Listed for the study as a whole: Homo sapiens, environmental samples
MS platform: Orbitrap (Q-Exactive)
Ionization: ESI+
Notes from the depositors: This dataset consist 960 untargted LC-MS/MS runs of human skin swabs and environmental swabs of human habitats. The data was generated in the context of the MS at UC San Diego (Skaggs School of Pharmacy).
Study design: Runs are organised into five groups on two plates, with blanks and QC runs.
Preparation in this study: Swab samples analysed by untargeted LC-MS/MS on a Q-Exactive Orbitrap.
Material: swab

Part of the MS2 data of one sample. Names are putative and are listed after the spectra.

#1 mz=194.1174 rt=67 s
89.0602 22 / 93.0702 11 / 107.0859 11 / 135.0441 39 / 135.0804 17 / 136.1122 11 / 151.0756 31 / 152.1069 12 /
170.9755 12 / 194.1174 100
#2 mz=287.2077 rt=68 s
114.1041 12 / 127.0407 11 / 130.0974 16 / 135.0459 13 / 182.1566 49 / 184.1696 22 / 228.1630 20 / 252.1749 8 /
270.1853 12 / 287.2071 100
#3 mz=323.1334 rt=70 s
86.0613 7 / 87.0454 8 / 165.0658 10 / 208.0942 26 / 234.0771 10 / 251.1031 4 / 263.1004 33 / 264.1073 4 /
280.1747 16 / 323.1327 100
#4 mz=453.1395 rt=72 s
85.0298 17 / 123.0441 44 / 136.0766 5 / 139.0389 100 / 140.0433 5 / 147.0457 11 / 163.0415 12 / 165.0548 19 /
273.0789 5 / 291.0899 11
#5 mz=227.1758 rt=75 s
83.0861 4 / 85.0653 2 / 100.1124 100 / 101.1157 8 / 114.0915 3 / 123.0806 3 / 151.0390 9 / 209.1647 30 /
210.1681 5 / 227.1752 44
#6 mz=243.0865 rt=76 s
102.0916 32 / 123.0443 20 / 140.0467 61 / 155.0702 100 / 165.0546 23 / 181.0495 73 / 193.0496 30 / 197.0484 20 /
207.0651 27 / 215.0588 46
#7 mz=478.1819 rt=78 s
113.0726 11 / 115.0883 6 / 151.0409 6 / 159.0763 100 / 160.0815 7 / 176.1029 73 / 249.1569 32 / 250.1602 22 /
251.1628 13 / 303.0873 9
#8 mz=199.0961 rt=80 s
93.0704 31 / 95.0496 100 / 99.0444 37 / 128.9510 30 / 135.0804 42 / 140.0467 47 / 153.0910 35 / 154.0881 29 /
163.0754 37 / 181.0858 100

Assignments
1 (194.1174): Fragment formulas: 152.1069 C9H14NO+, 151.0756 C9H11O2+, 136.1122 C9H14N+, 135.0441 C8H7O2+, 107.0859 C8H11+, 93.0702 C7H9+. C11H16NO2+; most likely C11H15NO2 as [M+H]+. No structure assigned.
2 (287.2077): No confident match or formula.
3 (323.1334): No confident match or formula.
4 (453.1395): C21H25O11+; most likely C21H24O11 as [M+H]+. No structure assigned. Class: Flavonoids.
Structure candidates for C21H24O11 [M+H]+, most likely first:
Catechin 7-O-glucopyranoside, OCC1OC(Oc2cc(O)c3c(c2)OC(c2ccc(O)c(O)c2)C(O)C3)C(O)C(O)C1O, p=0.50
Catechin-5-O-glucoside, OCC1OC(Oc2cc(O)cc3c2CC(O)C(c2ccc(O)c(O)c2)O3)C(O)C(O)C1O, p=0.17
Catechin 4'-O-glucopyranoside, OCC1OC(Oc2ccc(C3Oc4cc(O)cc(O)c4CC3O)cc2O)C(O)C(O)C1O, p=0.07
Catechin 3'-glucoside, OCC1OC(Oc2cc(C3Oc4cc(O)cc(O)c4CC3O)ccc2O)C(O)C(O)C1O, p=0.05
none of these, p=0.21
5 (227.1758): Composition C12H23N2O2+; not identified further.
6 (243.0865): C11H15O6+; most likely C11H14O6 as [M+H]+. No structure assigned.
Structure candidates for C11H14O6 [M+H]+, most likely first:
2,3-dihydroxy-1-(4-hydroxy-3,5-dimethoxyphenyl)propan-1-one, COc1cc(C(=O)C(O)CO)cc(OC)c1O, p=0.48
methyl 2-hydroxy-2-(4-hydroxy-3,5-dimethoxyphenyl)acetate, COC(=O)C(O)c1cc(OC)c(O)c(OC)c1, p=0.04
none of these, p=0.48
7 (478.1819): Unknown.
8 (199.0961): C10H15O4+; most likely C10H14O4 as [M+H]+. No structure assigned.
